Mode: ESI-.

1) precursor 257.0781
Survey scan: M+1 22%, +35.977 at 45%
data = [(59.0139, 100, "C2H3O2-"), (60.0172, 10), (61.0181, 21), (61.9884, 34), (87.0089, 33, "C3H3O3-"), (124.0405, 72, "C6H6NO2-"), (125.0359, 47, "C5H5N2O2-"), (126.9889, 10), (154.0263, 13, "C7H6O4-•"), (154.9476, 14), (156.9444, 11), (167.0463, 51, "C7H7N2O3- (C3H6O3 lost)"), (168.9996, 10), (196.9948, 13), (197.0319, 38), (214.9143, 11), (238.9501, 22), (257.0778, 53, "precursor")]
The ion is C10H13N2O6-. Retention time: 3.0 min. Collision energy 77.

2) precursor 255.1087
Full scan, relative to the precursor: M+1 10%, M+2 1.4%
data = [(59.0139, 100, "C2H3O2-"), (91.0401, 8, "C3H7O3-")]
Tentative composition C9H19O8-. Retention time: 3.0 min. Collision energy 77.

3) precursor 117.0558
data = [(41.0033, 8, "C2HO- (C3H8O2 lost)"), (43.0189, 3, "C2H3O- (C3H6O2 lost)"), (44.9982, 26, "CHO2- (C4H8O lost)"), (59.0139, 29, "C2H3O2- (C3H6O lost)"), (71.0139, 46, "C3H3O2- (C2H6O lost)"), (71.0503, 44, "C4H7O- (CH2O2 lost)"), (75.0088, 2, "C2H3O3- (C3H6 lost)"), (87.0088, 15, "C3H3O3- (C2H6 lost)"), (89.0245, 7, "C3H5O3- (C2H4 lost)"), (99.0089, 3), (99.9259, 44), (100.9262, 2), (115.0403, 2), (117.0559, 100, "precursor")]
The ion is C5H9O3-. Likely class: Fatty Acyls. Retention time: 3.0 min. Collision energy 77.

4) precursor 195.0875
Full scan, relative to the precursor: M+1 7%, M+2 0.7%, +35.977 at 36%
data = [(59.0139, 16, "C2H3O2-"), (89.0244, 15, "C3H5O3-"), (91.0401, 100, "C3H7O3-")]
The ion is C7H15O6-. Retention time: 3.1 min. Collision energy 77.
Structure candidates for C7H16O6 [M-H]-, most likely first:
- 3-(2,3-dihydroxypropoxymethoxy)propane-1,2-diol, OCC(O)COCOCC(O)CO 20%
- 2-(1,3-dihydroxypropan-2-yloxymethoxy)propane-1,3-diol, OCC(CO)OCOC(CO)CO 5%
- other 75%

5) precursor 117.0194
data = [(41.0033, 15, "C2HO- (C2H4O3 lost)"), (43.0189, 8, "C2H3O- (C2H2O3 lost)"), (44.9982, 51, "CHO2- (C3H4O2 lost)"), (59.0139, 66, "C2H3O2- (C2H2O2 lost)"), (71.0139, 100, "C3H3O2- (CH2O2 lost)"), (71.0503, 98), (72.9931, 4, "C2HO3- (C2H4O lost)"), (75.0088, 4, "C2H3O3- (C2H2O lost)"), (87.0088, 35, "C3H3O3- (CH2O lost)"), (89.0244, 15, "C3H5O3- (CO lost)"), (99.0089, 10, "C4H3O3- (H2O lost)"), (99.9258, 94), (100.9260, 6), (117.0195, 23, "precursor")]
The ion is C4H5O4-. Retention time: 3.1 min. Collision energy 77.

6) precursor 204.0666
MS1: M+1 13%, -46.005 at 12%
data = [(59.0139, 4, "C2H3O2-"), (61.9884, 29), (72.9931, 25, "C2HO3-"), (75.0637, 7), (116.0506, 27, "C8H6N- (C3H4O3 lost)"), (122.0726, 74), (128.0508, 8, "C9H6N- (C2H4O3 lost)"), (130.0663, 13, "C9H8N- (C2H2O3 lost)"), (132.0455, 3, "C8H6NO- (C3H4O2 lost)"), (142.0664, 25, "C10H8N- (CH2O3 lost)"), (144.0455, 5, "C9H6NO- (C2H4O2 lost)"), (158.0611, 77, "C10H8NO- (CH2O2 lost)"), (186.0560, 32, "C11H8NO2- (H2O lost)"), (204.0667, 100, "precursor")]
The ion is C11H10NO3-. Likely class: Indoles and derivatives. Retention time: 3.1 min. Collision energy 77.

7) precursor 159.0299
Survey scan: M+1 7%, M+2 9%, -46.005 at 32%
data = [(41.0033, 14, "C2HO-"), (44.9982, 15, "CHO2-"), (59.0138, 49, "C2H3O2-"), (68.9982, 20, "C3HO2- (C3H6O3 lost)"), (71.0139, 46, "C3H3O2- (C3H4O3 lost)"), (72.9932, 9, "C2HO3- (C4H6O2 lost)"), (73.0295, 32, "C3H5O2- (C3H2O3 lost)"), (75.0087, 16, "C2H3O3- (C4H4O2 lost)"), (85.0295, 41, "C4H5O2- (C2H2O3 lost)"), (87.0088, 12, "C3H3O3- (C3H4O2 lost)"), (99.0088, 100, "C4H3O3- (C2H4O2 lost)"), (101.0244, 17, "C4H5O3- (C2H2O2 lost)"), (111.0088, 19, "C5H3O3- (CH4O2 lost)"), (113.0246, 10, "C5H5O3- (CH2O2 lost)"), (116.9286, 13), (129.0197, 10, "C5H5O4- (CH2O lost)"), (141.0195, 9, "C6H5O4- (H2O lost)"), (159.0299, 18, "precursor")]
The ion is C6H7O5-. Retention time: 3.1 min. Collision energy 77.

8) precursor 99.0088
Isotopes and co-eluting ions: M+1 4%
data = [(41.0033, 27, "C2HO- (C2H2O2 lost)"), (41.9985, 6), (43.0189, 6, "C2H3O- (C2O2 lost)"), (53.0033, 4, "C3HO- (CH2O2 lost)"), (59.0139, 25), (68.9983, 6, "C3HO2- (CH2O lost)"), (71.0139, 80, "C3H3O2- (CO lost)"), (99.0088, 100, "precursor")]
The ion is C4H3O3-. Retention time: 3.1 min. Collision energy 77.

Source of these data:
Species: Mus musculus
Mass spectrometer: Thermo orbitrap exploris 240
This injection: time: 24 h; genotype: MBC knockout; treatment: 13C-labelled BCAA (Leu, Ile, Val) tracer; material: differentiated brown adipocytes; Cell; chromatography: HILIC; ACQUITY UPLC BEH Amide (100 × 2.1mm, 1.7um)
Data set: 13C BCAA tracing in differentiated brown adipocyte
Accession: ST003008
